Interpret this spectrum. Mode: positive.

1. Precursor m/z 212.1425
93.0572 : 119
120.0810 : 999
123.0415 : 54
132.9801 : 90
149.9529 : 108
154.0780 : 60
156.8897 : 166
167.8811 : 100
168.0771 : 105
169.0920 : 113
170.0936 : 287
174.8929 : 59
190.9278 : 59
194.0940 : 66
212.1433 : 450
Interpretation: Ion C15H18N+, likely [M+H]+ of C15H17N; structure open. (p = 0.90). Elutes at 415 s.
Peak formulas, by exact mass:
93.0572 C6H7N+•
120.0810 C8H10N+ (C7H8 lost)
212.1433 precursor

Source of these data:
Mass spectrometer: impact
Sample metadata: run type: blank; method: C18 RP-UHPLC, Bruker Maxis Impact, positive ESI
Data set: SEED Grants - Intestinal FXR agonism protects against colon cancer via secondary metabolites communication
